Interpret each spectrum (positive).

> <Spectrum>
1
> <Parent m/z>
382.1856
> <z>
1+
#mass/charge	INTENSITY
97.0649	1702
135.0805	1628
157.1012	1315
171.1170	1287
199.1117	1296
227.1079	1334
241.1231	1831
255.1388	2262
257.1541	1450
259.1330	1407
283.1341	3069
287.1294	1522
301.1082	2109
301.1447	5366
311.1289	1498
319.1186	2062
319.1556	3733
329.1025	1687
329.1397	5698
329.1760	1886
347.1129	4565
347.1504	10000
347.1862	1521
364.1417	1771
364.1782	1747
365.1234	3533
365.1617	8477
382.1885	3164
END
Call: C19H28NO7+; most likely C19H24O7 as [M+NH4]+. No structure assigned. Observed at 4.9 min.
Peaks:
  97.0649: C6H9O+
  135.0805: C9H11O+
  157.1012: C12H13+
  171.1170: C13H15+
  199.1117: C14H15O+
  241.1231: C16H17O2+
  255.1388: C17H19O2+
  257.1541: C17H21O2+
  259.1330: C16H19O3+
  283.1341: C18H19O3+ (loss of CH9NO4)
  301.1082: C17H17O5+ (loss of C2H11NO2)
  301.1447: C18H21O4+ (loss of CH7NO3)
  311.1289: C19H19O4+ (loss of H9NO3)
  319.1186: C17H19O6+ (loss of C2H9NO)
  329.1397: C19H21O5+ (loss of 2 H2O + NH3)
  347.1504: C19H23O6+ (loss of H2O + NH3)
  382.1885: C19H28NO7+ precursor

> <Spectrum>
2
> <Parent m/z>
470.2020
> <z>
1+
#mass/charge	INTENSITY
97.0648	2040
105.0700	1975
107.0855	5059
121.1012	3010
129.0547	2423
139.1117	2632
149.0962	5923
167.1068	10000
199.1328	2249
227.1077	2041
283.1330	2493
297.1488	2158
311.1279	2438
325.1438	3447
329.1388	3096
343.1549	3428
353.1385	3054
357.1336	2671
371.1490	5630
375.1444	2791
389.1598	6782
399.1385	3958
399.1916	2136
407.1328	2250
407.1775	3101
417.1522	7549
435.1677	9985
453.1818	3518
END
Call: Ion formula C22H32NO10+; adduct and structure open. Observed at 4.9 min.
Peaks:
  97.0648: C6H9O+
  105.0700: C8H9+
  107.0855: C8H11+
  121.1012: C9H13+
  129.0547: C6H9O3+
  139.1117: C9H15O+
  149.0962: C10H13O+
  167.1068: C10H15O2+
  199.1328: C11H19O3+
  227.1077: C15H15O2+
  297.1488: C19H21O3+
  311.1279: C19H19O4+
  325.1438: C20H21O4+
  329.1388: C19H21O5+
  343.1549: C20H23O5+
  353.1385: C21H21O5+
  357.1336: C20H21O6+
  371.1490: C21H23O6+ (loss of CH9NO4)
  375.1444: C20H23O7+ (loss of C2H9NO3)
  389.1598: C21H25O7+ (loss of CH7NO3)
  407.1328: C20H23O9+ (loss of C2H9NO)
  407.1775: C17H29NO10+•

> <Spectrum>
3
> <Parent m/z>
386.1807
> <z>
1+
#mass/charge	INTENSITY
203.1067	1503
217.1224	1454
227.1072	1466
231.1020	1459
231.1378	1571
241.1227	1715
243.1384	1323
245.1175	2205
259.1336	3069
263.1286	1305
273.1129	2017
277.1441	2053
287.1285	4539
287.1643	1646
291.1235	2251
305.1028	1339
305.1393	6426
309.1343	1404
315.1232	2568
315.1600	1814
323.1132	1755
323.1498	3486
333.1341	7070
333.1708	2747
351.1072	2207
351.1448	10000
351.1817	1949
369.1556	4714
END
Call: C18H28NO8+; most likely C18H24O8 as [M+NH4]+. No structure assigned. Observed at 4.9 min.
Peaks:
  203.1067: C13H15O2+
  217.1224: C14H17O2+
  227.1072: C15H15O2+
  231.1378: C15H19O2+
  241.1227: C16H17O2+
  243.1384: C16H19O2+
  245.1175: C15H17O3+
  259.1336: C16H19O3+
  263.1286: C15H19O4+
  273.1129: C16H17O4+
  277.1441: C16H21O4+
  287.1285: C17H19O4+ (loss of CH9NO4)
  291.1235: C16H19O5+ (loss of C2H9NO3)
  305.1028: C16H17O6+ (loss of C2H11NO2)
  305.1393: C17H21O5+ (loss of CH7NO3)
  309.1343: C16H21O6+ (loss of C2H7NO2)
  315.1232: C18H19O5+ (loss of H9NO3)
  323.1132: C16H19O7+ (loss of C2H9NO)
  323.1498: C17H23O6+ (loss of CH5NO2)
  333.1341: C18H21O6+ (loss of 2 H2O + NH3)
  351.1448: C18H23O7+ (loss of H2O + NH3)
  369.1556: C18H25O8+ (loss of NH3)

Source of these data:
Source given for the study: environmental samples
Acquired on: Q Exactive
Study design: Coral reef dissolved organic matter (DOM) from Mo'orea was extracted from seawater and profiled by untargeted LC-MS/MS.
Setting: coral reef, Mo'orea
Material: seawater DOM (PPL extract)
Method: Q Exactive LC-MS/MS, PPL extract
Study: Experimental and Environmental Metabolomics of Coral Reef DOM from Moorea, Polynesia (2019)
